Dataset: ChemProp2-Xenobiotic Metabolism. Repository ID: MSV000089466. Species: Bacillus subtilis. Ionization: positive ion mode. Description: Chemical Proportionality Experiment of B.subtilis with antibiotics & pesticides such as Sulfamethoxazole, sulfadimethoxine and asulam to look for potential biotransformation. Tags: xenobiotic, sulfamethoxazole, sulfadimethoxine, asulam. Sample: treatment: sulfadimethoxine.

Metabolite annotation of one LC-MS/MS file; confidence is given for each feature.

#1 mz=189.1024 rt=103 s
over 60%: 189.1023 [C11H13N2O+ (precursor)]. 25 to 60%: 120.0446 [C7H6NO+ (loss of C4H7N)]. 5 to 25%: 70.0658 [C4H8N+]. up to 5%: 146.0966 [C10H12N+ (loss of HNCO)], 171.0917, 172.0756.
Likely formula C11H12N2O ([M+H]+, ion C11H13N2O+).
Chance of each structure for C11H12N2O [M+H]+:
  0.49 1,2,3,9-tetrahydropyrrolo[2,1-b]quinazolin-9-ol, OC1c2ccccc2N=C2CCCN21
  0.06 2-propan-2-yl-3H-quinazolin-4-one, CC(C)c1nc2ccccc2c(=O)[nH]1
  0.45 other

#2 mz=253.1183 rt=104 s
over 60%: 86.0970 [C5H12N+]. 25 to 60%: 156.1021 [C8H14NO2+ (loss of C4H3NO2)]. 5 to 25%: 88.0399 [C3H6NO2+], 128.1071 [C7H14NO+], 69.0705 [C5H9+], 183.1129 [C9H15N2O2+ (loss of C3H2O2)]. up to 5%: 208.1081, 144.0444 [C9H6NO+], 138.0916, 110.0968, 100.0397, 110.0607.
The ion is C12H17N2O4+.

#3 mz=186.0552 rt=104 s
over 60%: 186.0547 [C11H8NO2+ (precursor)]. 25 to 60%: 144.0445 [C9H6NO+ (loss of C2H2O)]. 5 to 25%: 116.0498 [C8H6N+ (loss of C3H2O2)], 86.0970, 130.0654 [C9H8N+ (loss of C2O2)], 74.0969, 168.0446 [C11H6NO+ (loss of H2O)]. up to 5%: 87.1002, 115.0544 [C9H7+ (loss of C2HNO2)], 75.1003, 142.0647 [C10H8N+ (loss of CO2)], 134.0597, 140.1068, 141.1106, 57.0705, 69.0705, 158.0792.
The ion is C11H8NO2+.

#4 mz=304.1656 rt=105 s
over 60%: 74.0971 [C4H12N+]. 5 to 25%: 57.0706 [C4H9+], 186.0546 [C11H8NO2+]. up to 5%: 188.0717, 70.0659, 192.1129, 159.0645, 205.1869.
The ion is C16H22N3O3+. Another ion of the same compound would help confirm this.

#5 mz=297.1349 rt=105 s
over 60%: 297.1345 [C16H17N4O2+ (precursor)], 252.1133 [C15H14N3O+ (loss of CH3NO)]. 25 to 60%: 209.1073 [C14H13N2+ (loss of C2H4N2O2)]. up to 5%: 70.0658.
Ion formula probably C16H17N4O2+.

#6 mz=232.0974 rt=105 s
over 60%: 138.0550 [C7H8NO2+ (loss of C6H6O)]. 5 to 25%: 232.0951 [C13H14NO3+ (precursor)], 215.0701 [C13H11O3+ (loss of NH3)], 121.0286 [C7H5O2+], 110.0603 [C6H8NO+]. up to 5%: 187.0576, 86.0606, 70.0657, 153.0695, 187.0755.
The ion is C13H14NO3+.
Chance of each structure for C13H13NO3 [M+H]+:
  0.14 O=C1NCCC=C1CC(=O)c1ccc(O)cc1
  0.86 other

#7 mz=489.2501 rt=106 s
over 60%: 245.1286 [C14H17N2O2+]. 25 to 60%: 70.0658 [C4H8N+]. 5 to 25%: 120.0810 [C8H10N+], 217.1337 [C13H17N2O+], 154.0737. up to 5%: 172.1119.
The ion is C28H33N4O4+.

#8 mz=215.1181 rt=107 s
over 60%: 187.1230 [C12H15N2+ (loss of CO)]. 25 to 60%: 160.1121 [C11H14N+ (loss of C2HNO)], 215.1178 [C13H15N2O+ (precursor)]. 5 to 25%: 170.0964 [C12H12N+ (loss of CH3NO)], 91.0547 [C7H7+], 86.0606 [C4H8NO+], 197.1078 [C13H13N2+ (loss of H2O)], 70.0658 [C4H8N+], 114.0552. up to 5%: 68.0501, 124.0633, 103.0546, 57.0706.
The ion is C13H15N2O+.

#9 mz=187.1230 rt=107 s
over 60%: 160.1121 [C11H14N+ (loss of HCN)], 187.1230 [C12H15N2+ (precursor)]. 25 to 60%: 170.0965 [C12H12N+ (loss of NH3)]. 5 to 25%: 70.0658 [C4H8N+]. up to 5%: 132.0809, 91.0548.
The ion is C12H15N2+.

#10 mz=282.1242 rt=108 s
over 60%: 130.0654 [C9H8N+], 153.0660 [C7H9N2O2+]. 25 to 60%: 282.1237 [C16H16N3O2+ (precursor)]. 5 to 25%: 151.0867 [C8H11N2O+], 237.1028 [C15H13N2O+ (loss of CH3NO)], 125.0710 [C6H9N2O+], 254.1290 [C15H16N3O+ (loss of CO)], 169.0977, 185.0708 [C11H9N2O+ (loss of C5H7NO)], 209.1073 [C14H13N2+ (loss of C2H3NO2)]. up to 5%: 70.0655 [C4H8N+], 170.0601 [C11H8NO+], 132.0805, 151.0509, 157.0759, 97.0765, 108.0810, 225.1016.
Likely formula C16H15N3O2 ([M+H]+, ion C16H16N3O2+).
Chance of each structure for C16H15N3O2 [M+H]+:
  0.43 O=C1NC(=Cc2c[nH]c3ccccc23)C(=O)N2CCCC12
  0.57 other

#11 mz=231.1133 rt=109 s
over 60%: 91.0547 [C7H7+], 203.1180 [C12H15N2O+ (loss of CO)], 231.1128 [C13H15N2O2+ (precursor)], 113.0713 [C5H9N2O+]. 25 to 60%: 120.0811 [C8H10N+], 185.0712 [C11H9N2O+ (loss of C2H6O)]. 5 to 25%: 186.0916 [C12H12NO+ (loss of CH3NO)], 118.0654 [C8H8N+], 213.1381, 56.0503 [C3H6N+], 121.0649 [C8H9O+], 140.0580 [C6H8N2O2+•], 158.0968 [C11H12N+ (loss of C2H3NO2)], 175.1230 [C11H15N2+ (loss of C2O2)], 130.0656 [C9H8N+], 105.0704 [C8H9+], 146.0600 [C9H8NO+ (loss of C4H7NO)], 125.0710 [C6H9N2O+].
The ion is C13H15N2O2+.

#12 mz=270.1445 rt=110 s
over 60%: 86.0970 [C5H12N+], 156.1020 [C8H14NO2+]. 25 to 60%: 125.0712 [C6H9N2O+], 130.0653 [C9H8N+], 118.0655 [C8H8N+], 87.0559 [C3H7N2O+], 224.0822. 5 to 25%: 253.1183 [C12H17N2O4+ (loss of NH3)], 242.1180, 252.1070, 140.0709 [C7H10NO2+], 132.0815 [C9H10N+], 112.0762 [C6H10NO+], 70.0657 [C4H8N+], 242.0922, 69.0704 [C5H9+], 227.0797, 183.1128 [C9H15N2O2+ (loss of C3H5NO2)].
Ion formula probably C12H20N3O4+.

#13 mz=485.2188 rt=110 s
over 60%: 243.1129 [C14H15N2O2+]. 25 to 60%: 152.0581 [C7H8N2O2+•]. 5 to 25%: 215.1180 [C13H15N2O+], 187.1232 [C12H15N2+], 151.0502 [C7H7N2O2+]. up to 5%: 160.1127, 243.0699.
The ion is C28H29N4O4+.

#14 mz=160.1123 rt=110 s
over 60%: 160.1121 [C11H14N+ (precursor)]. 5 to 25%: 132.0809 [C9H10N+ (loss of C2H4)], 118.0655 [C8H8N+ (loss of C3H6)]. up to 5%: 117.0700 [C9H9+ (loss of C2H5N)], 113.9640, 115.0546 [C9H7+ (loss of C2H7N)], 131.9745, 91.0548 [C7H7+ (loss of C4H7N)], 82.0656 [C5H8N+ (loss of C6H6)], 143.0854 [C11H11+ (loss of NH3)], 142.0652, 114.1279, 88.1125, 128.0624, 130.0653 [C9H8N+ (loss of C2H6)], 72.9378, 117.0575, 132.0452.
The ion is C11H14N+.

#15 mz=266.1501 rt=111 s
over 60%: 266.1508 [C13H20N3O3+ (precursor)]. 25 to 60%: 84.0814 [C5H10N+]. 5 to 25%: 70.0658 [C4H8N+], 155.0818 [C7H11N2O2+], 169.0974 [C8H13N2O2+ (loss of C5H7NO)]. up to 5%: 130.0656 [C9H8N+], 141.1026 [C7H13N2O+], 210.0879 [C9H12N3O3+ (loss of C4H8)], 110.0605 [C6H8NO+], 158.0606 [C10H8NO+], 220.1445 [C12H18N3O+ (loss of CH2O2)], 137.0711 [C7H9N2O+], 153.0659 [C7H9N2O2+], 181.0769 [C12H9N2+ (loss of CH11NO3)], 57.0706 [C4H9+], 139.0866 [C7H11N2O+], 111.0920 [C6H11N2+], 120.0813 [C8H10N+].
The ion is C13H20N3O3+.

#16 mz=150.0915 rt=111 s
over 60%: 105.0703 [C8H9+ (loss of CH3NO)]. 25 to 60%: 91.0548 [C7H7+ (loss of C2H5NO)]. 5 to 25%: 150.0914 [C9H12NO+ (precursor)], 133.0650 [C9H9O+ (loss of NH3)], 105.0340 [C7H5O+ (loss of C2H7N)]. up to 5%: 90.9037, 116.9665.
The ion is C9H12NO+.

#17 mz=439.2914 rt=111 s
over 60%: 70.0658 [C4H8N+]. 25 to 60%: 229.1547 [C11H21N2O3+], 326.2073 [C16H28N3O4+]. 5 to 25%: 86.0969 [C5H12N+], 183.1493 [C10H19N2O+], 211.1439 [C11H19N2O2+], 98.0602 [C5H8NO+], 126.0549 [C6H8NO2+]. up to 5%: 94.0266, 74.0965, 66.0597, 53.0379.
Likely formula C22H38N4O5 ([M+H]+, ion C22H39N4O5+).
Chance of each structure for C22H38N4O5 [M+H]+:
  0.04 CC(C)CC(N)C(=O)N1CCCC1C(=O)N1CCCC1C(=O)NC(CC(C)C)C(=O)O
  0.04 CCC(C)C(NC(=O)C1CCCN1C(=O)C1CCCN1C(=O)C(N)CC(C)C)C(=O)O (in silico)
  0.03 CCC(C)C(N)C(=O)N1CCCC1C(=O)N1CCCC1C(=O)NC(C(=O)O)C(C)CC (in silico)
  0.03 CCC(C)C(N)C(=O)N1CCCC1C(=O)N1CCCC1C(=O)NC(CC(C)C)C(=O)O (in silico)
  0.86 other

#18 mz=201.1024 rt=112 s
over 60%: 183.0917 [C12H11N2+ (loss of H2O)], 91.0547 [C7H7+]. 25 to 60%: 201.1026 [C12H13N2O+ (precursor)]. 5 to 25%: 115.0545 [C9H7+ (loss of C3H6N2O)]. up to 5%: 156.0809 [C11H10N+ (loss of CH3NO)], 105.0702, 105.0339, 123.0555, 129.0699, 113.0349.
Likely formula C12H12N2O ([M+H]+, ion C12H13N2O+).
Chance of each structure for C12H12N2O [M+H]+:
  0.18 1-(1H-imidazol-5-yl)-3-phenylpropan-1-one, O=C(CCc1ccccc1)c1cnc[nH]1
  0.82 other

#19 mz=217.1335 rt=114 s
over 60%: 172.1120 [C12H14N+ (loss of CH3NO)], 70.0658 [C4H8N+]. 25 to 60%: 120.0810 [C8H10N+ (loss of C5H7NO)], 217.1334 [C13H17N2O+ (precursor)]. 5 to 25%: 105.0703 [C8H9+], 148.0757 [C9H10NO+ (loss of C4H7N)], 155.0704, 189.1387 [C12H17N2+ (loss of CO)], 111.0444. up to 5%: 82.0657 [C5H8N+], 173.0808, 106.0654, 170.0964, 103.0546, 131.0493.
The ion is C13H17N2O+. May be an in-source fragment.

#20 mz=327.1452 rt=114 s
over 60%: 282.1236 [C16H16N3O2+ (loss of CH3NO)]. 25 to 60%: 310.1185 [C17H16N3O3+ (loss of NH3)]. 5 to 25%: 91.0547 [C7H7+], 191.0690 [C9H9N3O2+•], 176.0820 [C9H10N3O+], 213.1023 [C13H13N2O+], 254.1289 [C15H16N3O+ (loss of C2H3NO2)], 219.0639, 204.0769 [C10H10N3O2+], 327.1454 [C17H19N4O3+ (precursor)], 268.1082 [C15H14N3O2+ (loss of C2H5NO)]. up to 5%: 199.0867, 240.1134, 162.0665, 171.0918, 212.1183.
Likely formula C17H18N4O3 ([M+H]+, ion C17H19N4O3+).

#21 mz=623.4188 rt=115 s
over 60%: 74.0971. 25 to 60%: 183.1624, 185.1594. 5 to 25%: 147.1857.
No annotation.

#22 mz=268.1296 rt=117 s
over 60%: 127.0868 [C6H11N2O+], 173.0922 [C7H13N2O3+ (loss of C5H5NO)]. 25 to 60%: 86.0606 [C4H8NO+]. 5 to 25%: 155.0814 [C7H11N2O2+], 183.0767 [C8H11N2O3+ (loss of C4H7NO)], 85.0402 [C3H5N2O+]. up to 5%: 183.0924, 84.0814 [C5H10N+], 98.0605, 86.0969.
Ion formula probably C12H18N3O4+.
Chance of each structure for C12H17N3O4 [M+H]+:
  0.16 CCCC1NC(=O)N(CC(=O)N2CCCC2=O)C1=O (in silico)
  0.84 other

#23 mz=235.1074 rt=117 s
over 60%: 163.0503 [C8H7N2O2+ (loss of C4H8O)]. 25 to 60%: 217.0972 [C12H13N2O2+ (loss of H2O)]. 5 to 25%: 146.0237, 175.0503 [C9H7N2O2+ (loss of C3H8O)], 193.0609 [C9H9N2O3+ (loss of C3H6)]. up to 5%: 98.0607 [C5H8NO+], 99.0640, 140.0708, 141.0742, 72.0813, 55.0551.
Likely formula C12H14N2O3 ([M+H]+, ion C12H15N2O3+).
Chance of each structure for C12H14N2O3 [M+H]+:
  0.13 3-(3-hydroxy-2-methylpropyl)-1H-quinazoline-2,4-dione, CC(CO)Cn1c(=O)[nH]c2ccccc2c1=O
  0.87 other

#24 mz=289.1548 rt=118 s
over 60%: 243.1493 [C15H19N2O+ (loss of CH2O2)], 289.1552 [C16H21N2O3+ (precursor)], 158.0602 [C10H8NO+]. 25 to 60%: 271.1441 [C16H19N2O2+ (loss of H2O)], 164.1071 [C10H14NO+]. 5 to 25%: 144.1021 [C7H14NO2+], 174.0914 [C11H12NO+], 130.0652 [C9H8N+], 160.0757 [C10H10NO+], 146.0965 [C10H12N+], 175.0869 [C10H11N2O+], 156.1019 [C8H14NO2+], 70.0658 [C4H8N+], 198.1000, 131.0491 [C9H7O+], 186.0551 [C11H8NO2+], 88.0398 [C3H6NO2+], 86.0970 [C5H12N+].
Likely formula C16H20N2O3 ([M+H]+, ion C16H21N2O3+).

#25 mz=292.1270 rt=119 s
over 60%: 292.1261 [C12H19N3NaO4+ (precursor)]. 25 to 60%: 74.0971 [C4H12N+]. 5 to 25%: 178.0839 [C8H13NNaO2+], 264.1491, 109.0377 [C3H6N2NaO+]. up to 5%: 161.0535 [C3H10N2NaO4+], 220.0438, 160.0502 [C8H6N3O+], 105.0698 [C8H9+], 257.1277, 148.0753 [C9H10NO+], 130.0653 [C9H8N+], 229.1305, 220.0211, 109.1183, 191.0816, 274.0956, 57.0707.
The ion is C12H19N3NaO4+. Another ion of the same compound would help confirm this.

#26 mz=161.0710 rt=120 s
over 60%: 161.0709 [C9H9N2O+ (precursor)], 133.0761 [C8H9N2+ (loss of CO)]. 25 to 60%: 106.0655 [C7H8N+ (loss of C2HNO)]. 5 to 25%: 132.0683 [C8H8N2+•]. up to 5%: 134.0601 [C8H8NO+ (loss of HCN)].
Likely formula C9H8N2O ([M+H]+, ion C9H9N2O+).
Chance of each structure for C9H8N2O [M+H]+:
  0.20 N-(1H-indol-3-yl)formamide, O=CNc1c[nH]c2ccccc12
  0.04 4-(1,3-oxazol-5-yl)aniline, Nc1ccc(-c2cnco2)cc1
  0.76 other

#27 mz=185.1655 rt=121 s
over 60%: 140.1435 [C9H18N+ (loss of CH3NO)]. 25 to 60%: 86.0970 [C5H12N+ (loss of C5H9NO)]. 5 to 25%: 74.0971 [C4H12N+], 185.1649 [C10H21N2O+ (precursor)], 72.0814 [C4H10N+], 84.0813 [C5H10N+], 57.0706 [C4H9+], 140.1077 [C8H14NO+ (loss of C2H7N)], 112.1125 [C7H14N+ (loss of C3H7NO)], 114.0918 [C6H12NO+ (loss of C4H9N)]. up to 5%: 157.1335, 69.0705, 70.0658, 72.0450.
The ion is C10H21N2O+.

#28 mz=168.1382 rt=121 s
over 60%: 84.0813 [C5H10N+ (loss of C5H8O)]. 25 to 60%: 168.1380 [C10H18NO+ (precursor)]. 5 to 25%: 140.1436 [C9H18N+ (loss of CO)], 116.9664, 139.9821, 70.0658 [C4H8N+ (loss of C6H10O)], 57.0706 [C4H9+], 140.1266, 112.0759 [C6H10NO+ (loss of C4H8)], 81.0706 [C6H9+ (loss of C4H9NO)], 72.0813 [C4H10N+ (loss of C6H8O)], 126.0913 [C7H12NO+ (loss of C3H6)], 98.0965 [C6H12N+ (loss of C4H6O)], 69.0704 [C5H9+ (loss of C5H9NO)], 95.0493 [C6H7O+ (loss of C4H11N)], 67.0547 [C5H7+]. up to 5%: 55.0548 [C4H7+], 99.0808 [C6H11O+ (loss of C4H7N)].
The ion is C10H18NO+.

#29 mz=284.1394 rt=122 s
over 60%: 130.0653 [C9H8N+], 266.1288 [C16H16N3O+ (loss of H2O)]. 5 to 25%: 284.1393 [C16H18N3O2+ (precursor)], 238.1338 [C15H16N3+ (loss of CH2O2)], 170.0600 [C11H8NO+], 139.0867 [C7H11N2O+], 159.0918 [C10H11N2+], 109.0764 [C6H9N2+], 136.0995. up to 5%: 132.0809 [C9H10N+], 70.0658, 121.0761, 125.0711, 199.0867, 132.0444, 158.0605, 160.0752, 239.1185.
The ion is C16H18N3O2+.
